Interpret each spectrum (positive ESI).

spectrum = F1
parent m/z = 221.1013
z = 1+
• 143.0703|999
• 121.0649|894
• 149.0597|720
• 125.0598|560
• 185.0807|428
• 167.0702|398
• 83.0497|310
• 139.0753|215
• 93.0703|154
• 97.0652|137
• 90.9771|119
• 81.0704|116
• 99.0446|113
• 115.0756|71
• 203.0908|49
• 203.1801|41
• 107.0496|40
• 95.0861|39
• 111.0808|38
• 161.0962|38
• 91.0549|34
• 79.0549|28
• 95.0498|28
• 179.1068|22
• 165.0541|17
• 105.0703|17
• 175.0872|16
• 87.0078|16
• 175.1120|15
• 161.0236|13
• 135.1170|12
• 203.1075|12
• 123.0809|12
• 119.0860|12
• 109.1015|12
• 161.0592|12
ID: C9H17O6+; most likely C9H16O6 as [M+H]+. No structure assigned. It comes off at 1.4 min.
Ranked candidates for C9H16O6 [M+H]+: 19% 3,7-dihydroxynonanedioic acid, O=C(O)CC(O)CCCC(O)CC(=O)O | 17% 3,5-dihydroxynonanedioic acid, O=C(O)CCCC(O)CC(O)CC(=O)O | 64% not listed
Peak assignments: 203.0908: C9H15O5+ | 185.0807: C9H13O4+ | 167.0702: C9H11O3+ | 149.0597: C9H9O2+ | 143.0703: C7H11O3+ | 139.0753: C8H11O2+ | 125.0598: C7H9O2+ | 121.0649: C8H9O+ | 115.0756: C6H11O2+ | 107.0496: C7H7O+ | 99.0446: C5H7O2+ | 97.0652: C6H9O+ | 93.0703: C7H9+ | 83.0497: C5H7O+ | 81.0704: C6H9+

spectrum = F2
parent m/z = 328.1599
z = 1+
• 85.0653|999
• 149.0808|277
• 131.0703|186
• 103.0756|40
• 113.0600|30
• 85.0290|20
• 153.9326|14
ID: The ion is C12H26NO9+. It comes off at 0.9 min.
Peak assignments: 149.0808: C6H13O4+ | 131.0703: C6H11O3+ | 103.0756: C5H11O2+ | 85.0653: C5H9O+

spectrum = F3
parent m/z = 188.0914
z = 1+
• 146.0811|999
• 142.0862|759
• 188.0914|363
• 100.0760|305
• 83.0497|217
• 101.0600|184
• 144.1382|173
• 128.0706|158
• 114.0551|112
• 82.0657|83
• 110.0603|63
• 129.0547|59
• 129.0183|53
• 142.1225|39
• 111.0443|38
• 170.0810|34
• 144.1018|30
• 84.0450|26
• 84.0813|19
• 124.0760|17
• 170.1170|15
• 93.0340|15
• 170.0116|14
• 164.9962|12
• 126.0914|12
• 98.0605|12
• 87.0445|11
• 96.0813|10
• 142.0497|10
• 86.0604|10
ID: The ion is C8H14NO4+. It comes off at 0.8 min.
Peak assignments: 188.0914: C8H14NO4+ precursor | 146.0811: C6H12NO3+ | 142.0862: C7H12NO2+ | 129.0547: C6H9O3+ | 129.0183: C5H5O4+ | 128.0706: C6H10NO2+ | 114.0551: C5H8NO2+ | 110.0603: C6H8NO+ | 101.0600: C5H9O2+ | 100.0760: C5H10NO+ | 83.0497: C5H7O+ | 82.0657: C5H8N+

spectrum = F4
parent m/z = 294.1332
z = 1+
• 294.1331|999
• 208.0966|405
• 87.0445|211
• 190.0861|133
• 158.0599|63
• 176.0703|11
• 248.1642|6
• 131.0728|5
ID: The ion is C15H20NO5+. It comes off at 1.3 min.
Peak assignments: 294.1331: C15H20NO5+ precursor | 208.0966: C11H14NO3+ | 190.0861: C11H12NO2+ | 158.0599: C10H8NO+ | 87.0445: C4H7O2+

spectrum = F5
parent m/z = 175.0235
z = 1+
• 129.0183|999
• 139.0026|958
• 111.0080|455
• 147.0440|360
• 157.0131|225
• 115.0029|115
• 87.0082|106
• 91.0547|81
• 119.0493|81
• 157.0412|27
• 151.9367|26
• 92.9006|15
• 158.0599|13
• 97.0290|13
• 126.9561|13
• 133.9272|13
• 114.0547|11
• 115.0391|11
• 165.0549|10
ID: The ion is C6H7O6+. Possibly formed in the source. It comes off at 0.8 min.
Peak assignments: 157.0131: C6H5O5+ | 129.0183: C5H5O4+ | 115.0029: C4H3O4+ | 111.0080: C5H3O3+ | 87.0082: C3H3O3+

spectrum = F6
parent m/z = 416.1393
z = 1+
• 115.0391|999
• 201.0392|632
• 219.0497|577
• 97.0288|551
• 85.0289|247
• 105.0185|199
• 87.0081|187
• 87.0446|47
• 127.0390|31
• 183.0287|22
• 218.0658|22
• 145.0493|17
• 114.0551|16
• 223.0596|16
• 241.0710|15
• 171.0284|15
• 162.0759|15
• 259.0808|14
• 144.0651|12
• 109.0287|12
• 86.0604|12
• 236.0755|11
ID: C14H26NO13+; most likely C14H22O13 as [M+NH4]+. No structure assigned. Likely class: Organooxygen compounds. It comes off at 0.8 min.
Peak assignments: 219.0497: C8H11O7+ | 201.0392: C8H9O6+ | 115.0391: C5H7O3+ | 105.0185: C3H5O4+ | 97.0288: C5H5O2+ | 87.0446: C4H7O2+ | 87.0081: C3H3O3+ | 85.0289: C4H5O2+

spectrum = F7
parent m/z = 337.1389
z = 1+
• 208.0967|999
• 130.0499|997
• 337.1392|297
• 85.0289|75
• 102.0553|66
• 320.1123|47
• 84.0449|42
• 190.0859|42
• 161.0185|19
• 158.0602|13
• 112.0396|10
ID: Best ion formula, uncertain: C16H21N2O6+. Likely class: Carboxylic acids and derivatives. It comes off at 1.4 min.
Peak assignments: 337.1392: C16H21N2O6+ precursor | 208.0967: C11H14NO3+ | 190.0859: C11H12NO2+ | 130.0499: C5H8NO3+ | 102.0553: C4H8NO2+ | 85.0289: C4H5O2+ | 84.0449: C4H6NO+

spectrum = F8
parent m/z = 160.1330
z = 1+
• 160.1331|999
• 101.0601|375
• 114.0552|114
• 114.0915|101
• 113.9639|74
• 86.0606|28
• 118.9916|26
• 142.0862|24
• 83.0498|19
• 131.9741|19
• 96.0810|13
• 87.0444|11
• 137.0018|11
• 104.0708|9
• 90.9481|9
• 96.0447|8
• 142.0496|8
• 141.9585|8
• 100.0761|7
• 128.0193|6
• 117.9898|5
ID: The ion is C8H18NO2+. It comes off at 0.7 min.
Peak assignments: 160.1331: C8H18NO2+ precursor | 114.0915: C6H12NO+ | 101.0601: C5H9O2+ | 86.0606: C4H8NO+ | 83.0498: C5H7O+

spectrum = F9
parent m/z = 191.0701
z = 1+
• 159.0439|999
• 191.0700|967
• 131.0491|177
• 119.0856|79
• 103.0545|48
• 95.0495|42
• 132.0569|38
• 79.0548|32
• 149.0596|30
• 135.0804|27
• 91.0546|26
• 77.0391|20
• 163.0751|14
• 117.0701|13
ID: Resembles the [M+H-H2O]+ spectrum of Sinapyl alcohol (COc1cc(C=CCO)cc(OC)c1O, m/z 193.0859); the precursor differs by -H2. (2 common, 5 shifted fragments) Ion formula C11H11O3+. The scaffold is a hypothesis. It comes off at 1.2 min.
Peak assignments: 191.0700: C11H11O3+ precursor | 163.0751: C10H11O2+ | 159.0439: C10H7O2+ | 149.0596: C9H9O2+ | 135.0804: C9H11O+ | 131.0491: C9H7O+ | 119.0856: C9H11+ | 117.0701: C9H9+ | 103.0545: C8H7+ | 95.0495: C6H7O+ | 91.0546: C7H7+ | 79.0548: C6H7+ | 77.0391: C6H5+

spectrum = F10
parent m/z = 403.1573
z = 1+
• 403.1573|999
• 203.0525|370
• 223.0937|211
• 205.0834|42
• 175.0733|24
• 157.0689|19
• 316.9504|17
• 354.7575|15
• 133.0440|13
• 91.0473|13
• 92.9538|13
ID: C16H28NaO10+; most likely C16H28O10 as [M+Na]+. No structure assigned. It comes off at 0.9 min.
Peak assignments: 403.1573: C16H28NaO10+ precursor | 223.0937: C10H16NaO4+ | 205.0834: C10H14NaO3+ | 203.0525: C6H12NaO6+ | 175.0733: C9H12NaO2+

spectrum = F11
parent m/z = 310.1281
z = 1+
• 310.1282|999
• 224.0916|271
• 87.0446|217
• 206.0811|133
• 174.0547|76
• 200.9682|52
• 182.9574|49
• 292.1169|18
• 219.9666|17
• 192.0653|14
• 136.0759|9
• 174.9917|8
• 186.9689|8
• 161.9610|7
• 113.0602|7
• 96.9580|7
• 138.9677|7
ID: The ion is C15H20NO6+. It comes off at 0.9 min.
Peak assignments: 310.1282: C15H20NO6+ precursor | 224.0916: C11H14NO4+ | 206.0811: C11H12NO3+ | 192.0653: C10H10NO3+ | 174.0547: C10H8NO2+ | 87.0446: C4H7O2+

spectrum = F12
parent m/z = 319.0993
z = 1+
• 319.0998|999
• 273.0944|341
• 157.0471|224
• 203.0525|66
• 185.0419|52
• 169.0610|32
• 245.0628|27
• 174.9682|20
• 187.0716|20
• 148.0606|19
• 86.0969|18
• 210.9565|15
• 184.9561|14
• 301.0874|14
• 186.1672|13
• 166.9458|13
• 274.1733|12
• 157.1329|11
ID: C11H20NaO9+; most likely C11H20O9 as [M+Na]+. No structure assigned. It comes off at 1.0 min.
Peak assignments: 319.0998: C11H20NaO9+ precursor | 273.0944: C10H18NaO7+ | 245.0628: C8H14NaO7+ | 203.0525: C6H12NaO6+ | 185.0419: C6H10NaO5+ | 157.0471: C5H10NaO4+

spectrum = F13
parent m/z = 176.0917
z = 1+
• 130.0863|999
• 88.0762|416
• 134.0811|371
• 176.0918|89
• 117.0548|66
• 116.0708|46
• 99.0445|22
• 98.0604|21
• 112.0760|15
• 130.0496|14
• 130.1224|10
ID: The ion is C7H14NO4+. It comes off at 0.9 min.
Peak assignments: 176.0918: C7H14NO4+ precursor | 134.0811: C5H12NO3+ | 130.0863: C6H12NO2+ | 117.0548: C5H9O3+ | 116.0708: C5H10NO2+ | 88.0762: C4H10NO+

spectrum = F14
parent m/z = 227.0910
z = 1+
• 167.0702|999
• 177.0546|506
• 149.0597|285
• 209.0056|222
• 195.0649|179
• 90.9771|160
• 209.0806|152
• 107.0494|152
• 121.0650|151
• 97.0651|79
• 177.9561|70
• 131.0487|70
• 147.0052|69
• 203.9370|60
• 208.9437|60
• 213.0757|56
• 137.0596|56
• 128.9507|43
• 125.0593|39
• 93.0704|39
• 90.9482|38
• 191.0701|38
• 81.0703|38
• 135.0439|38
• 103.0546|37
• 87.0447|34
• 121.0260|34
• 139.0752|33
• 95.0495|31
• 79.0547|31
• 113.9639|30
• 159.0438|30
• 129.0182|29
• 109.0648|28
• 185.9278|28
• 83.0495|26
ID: The ion is C11H15O5+. It comes off at 1.1 min.
Peak assignments: 213.0757: C10H13O5+ | 209.0806: C11H13O4+ | 195.0649: C10H11O4+ | 177.0546: C10H9O3+ | 167.0702: C9H11O3+ | 149.0597: C9H9O2+ | 137.0596: C8H9O2+ | 131.0487: C9H7O+ | 121.0650: C8H9O+ | 107.0494: C7H7O+ | 97.0651: C6H9O+

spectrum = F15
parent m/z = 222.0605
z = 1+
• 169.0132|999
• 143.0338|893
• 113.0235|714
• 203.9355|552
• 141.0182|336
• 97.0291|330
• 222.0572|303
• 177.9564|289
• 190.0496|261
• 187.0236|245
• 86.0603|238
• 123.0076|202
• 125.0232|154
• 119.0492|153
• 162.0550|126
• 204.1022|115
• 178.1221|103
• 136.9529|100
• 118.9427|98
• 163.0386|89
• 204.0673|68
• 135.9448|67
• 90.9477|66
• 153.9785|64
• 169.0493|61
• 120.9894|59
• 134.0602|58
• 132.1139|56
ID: The ion is C7H12NO7+. It comes off at 1.0 min.
Peak assignments: 187.0236: C7H7O6+ | 169.0132: C7H5O5+ | 143.0338: C6H7O4+ | 141.0182: C6H5O4+ | 125.0232: C6H5O3+ | 113.0235: C5H5O3+ | 97.0291: C5H5O2+

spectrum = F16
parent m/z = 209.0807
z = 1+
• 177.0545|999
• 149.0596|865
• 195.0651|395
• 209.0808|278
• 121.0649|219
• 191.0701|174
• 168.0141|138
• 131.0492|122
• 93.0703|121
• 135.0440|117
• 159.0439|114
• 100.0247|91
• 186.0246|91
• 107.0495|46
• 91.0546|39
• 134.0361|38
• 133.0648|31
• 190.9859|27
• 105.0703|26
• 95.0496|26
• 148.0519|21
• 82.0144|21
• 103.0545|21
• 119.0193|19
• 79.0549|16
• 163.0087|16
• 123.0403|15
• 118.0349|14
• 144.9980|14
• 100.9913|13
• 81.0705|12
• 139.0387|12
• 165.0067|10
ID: The ion is C11H13O4+. It comes off at 0.8 min.
Peak assignments: 209.0808: C11H13O4+ precursor | 195.0651: C10H11O4+ | 191.0701: C11H11O3+ | 177.0545: C10H9O3+ | 159.0439: C10H7O2+ | 149.0596: C9H9O2+ | 135.0440: C8H7O2+ | 131.0492: C9H7O+ | 121.0649: C8H9O+ | 107.0495: C7H7O+ | 93.0703: C7H9+

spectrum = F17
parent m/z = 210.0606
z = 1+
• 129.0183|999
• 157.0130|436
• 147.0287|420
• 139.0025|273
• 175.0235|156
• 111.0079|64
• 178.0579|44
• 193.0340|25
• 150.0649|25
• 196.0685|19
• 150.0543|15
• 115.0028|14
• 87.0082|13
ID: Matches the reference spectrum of Citric acid. Formula C6H8O7, ion [M+NH4]+, structure O=C(O)CC(O)(CC(=O)O)C(=O)O. Compound class: Carboxylic acids and derivatives. It comes off at 0.8 min.
Peak assignments: 193.0340: C6H9O7+ | 175.0235: C6H7O6+ | 157.0130: C6H5O5+ | 147.0287: C5H7O5+ | 129.0183: C5H5O4+ | 115.0028: C4H3O4+ | 111.0079: C5H3O3+ | 87.0082: C3H3O3+

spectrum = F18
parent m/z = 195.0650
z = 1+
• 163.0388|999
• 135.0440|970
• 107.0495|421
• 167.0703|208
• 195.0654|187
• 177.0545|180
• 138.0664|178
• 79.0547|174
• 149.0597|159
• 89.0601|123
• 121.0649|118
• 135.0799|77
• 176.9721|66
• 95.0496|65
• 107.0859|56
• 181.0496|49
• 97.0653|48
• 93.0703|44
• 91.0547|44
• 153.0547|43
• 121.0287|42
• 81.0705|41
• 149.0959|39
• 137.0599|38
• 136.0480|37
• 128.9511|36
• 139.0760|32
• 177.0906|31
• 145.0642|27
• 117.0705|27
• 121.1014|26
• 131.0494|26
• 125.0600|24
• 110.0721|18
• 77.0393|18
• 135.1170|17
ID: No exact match. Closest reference: Vanylglycol, COc1cc(C(O)CO)ccc1O ([M+H-H2O]+ 167.0703), shifted by +27.9949 (+CO). (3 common, 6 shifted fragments) That gives C10H11O4+. The scaffold is a hypothesis. It comes off at 1.4 min.
Peak assignments: 195.0654: C10H11O4+ precursor | 181.0496: C9H9O4+ | 177.0545: C10H9O3+ | 167.0703: C9H11O3+ | 163.0388: C9H7O3+ | 153.0547: C8H9O3+ | 149.0597: C9H9O2+ | 137.0599: C8H9O2+ | 135.0440: C8H7O2+ | 125.0600: C7H9O2+ | 121.0649: C8H9O+ | 121.0287: C7H5O2+ | 107.0495: C7H7O+ | 95.0496: C6H7O+ | 91.0547: C7H7+ | 79.0547: C6H7+

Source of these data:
Organism: Stachytarpheta cayennensis
MS platform: Q Exactive
Latitude and longitude as deposited: 21.62 N, 158.02 W
Method: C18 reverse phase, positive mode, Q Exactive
Material: plant
Extract: methanol-water (4:1)
Title: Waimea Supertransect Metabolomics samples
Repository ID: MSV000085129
